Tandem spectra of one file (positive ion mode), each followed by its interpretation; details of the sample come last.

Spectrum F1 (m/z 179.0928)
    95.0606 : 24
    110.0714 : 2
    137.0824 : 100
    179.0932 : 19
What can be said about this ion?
Composition C8H11N4O+; not identified further. Estimated probability 1.00. Retention time: 19 s.
Peak formulas, by exact mass: 95.0606 C5H7N2+ | 137.0824 C6H9N4+ | 179.0932 C8H11N4O+ (precursor)

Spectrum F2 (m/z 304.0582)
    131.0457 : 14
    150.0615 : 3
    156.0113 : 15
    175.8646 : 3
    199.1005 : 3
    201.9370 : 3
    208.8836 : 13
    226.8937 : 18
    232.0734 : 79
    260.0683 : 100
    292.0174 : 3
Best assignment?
C16H11NNaO4+; most likely C16H11NO4 as [M+Na]+. No structure assigned. Estimated probability 0.91. Retention time: 33 s.
Peak formulas, by exact mass: 232.0734 C14H11NNaO+ | 260.0683 C15H11NNaO2+

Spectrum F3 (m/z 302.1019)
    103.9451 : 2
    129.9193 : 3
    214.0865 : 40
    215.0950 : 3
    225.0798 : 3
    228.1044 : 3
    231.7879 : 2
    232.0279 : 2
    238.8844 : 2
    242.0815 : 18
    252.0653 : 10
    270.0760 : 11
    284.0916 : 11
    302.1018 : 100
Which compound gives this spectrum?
C16H16NO5+; most likely C16H15NO5 as [M+H]+. No structure assigned. Estimated probability 0.85. Retention time: 38 s.
Peak formulas, by exact mass: 214.0865 C13H12NO2+ | 242.0815 C14H12NO3+ | 252.0653 C15H10NO3+ | 270.0760 C15H12NO4+ | 284.0916 C16H14NO4+ | 302.1018 C16H16NO5+ (precursor)

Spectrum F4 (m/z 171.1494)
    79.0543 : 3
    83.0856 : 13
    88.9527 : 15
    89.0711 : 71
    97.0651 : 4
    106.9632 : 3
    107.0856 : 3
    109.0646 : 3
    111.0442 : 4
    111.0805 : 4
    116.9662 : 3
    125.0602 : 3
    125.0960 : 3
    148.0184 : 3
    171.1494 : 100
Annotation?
C9H19N2O+; most likely C9H18N2O as [M+H]+. No structure assigned. Estimated probability 0.95. Retention time: 39 s.
Peak formulas, by exact mass: 83.0856 C6H11+ | 89.0711 C3H9N2O+ | 97.0651 C6H9O+ | 111.0805 C7H11O+ | 125.0960 C8H13O+ | 171.1494 C9H19N2O+ (precursor)

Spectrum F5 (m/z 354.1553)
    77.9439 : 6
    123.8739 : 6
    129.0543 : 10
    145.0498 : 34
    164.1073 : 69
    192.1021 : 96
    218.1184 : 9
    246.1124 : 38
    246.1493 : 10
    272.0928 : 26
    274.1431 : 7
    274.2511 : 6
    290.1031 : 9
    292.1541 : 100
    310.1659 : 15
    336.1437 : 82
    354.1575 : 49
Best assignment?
C17H24NO7+; most likely C17H23NO7 as [M+H]+. No structure assigned. Estimated probability 0.94. Retention time: 41 s.
Peak formulas, by exact mass: 129.0543 C6H9O3+ | 145.0498 C6H9O4+ | 164.1073 C10H14NO+ | 192.1021 C11H14NO2+ | 218.1184 C13H16NO2+ | 246.1124 C14H16NO3+ | 246.1493 C15H20NO2+ | 272.0928 C15H14NO4+ | 274.1431 C16H20NO3+ | 290.1031 C15H16NO5+ | 292.1541 C16H22NO4+ | 310.1659 C16H24NO5+ | 336.1437 C17H22NO6+ | 354.1575 C17H24NO7+ (precursor)

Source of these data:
Mass spectrometer: Q-Exactive
Preparation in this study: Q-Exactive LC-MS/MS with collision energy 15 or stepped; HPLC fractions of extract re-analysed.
Sample: run type: pooled QC
Dataset: Methylobacter Natural Product Discovery
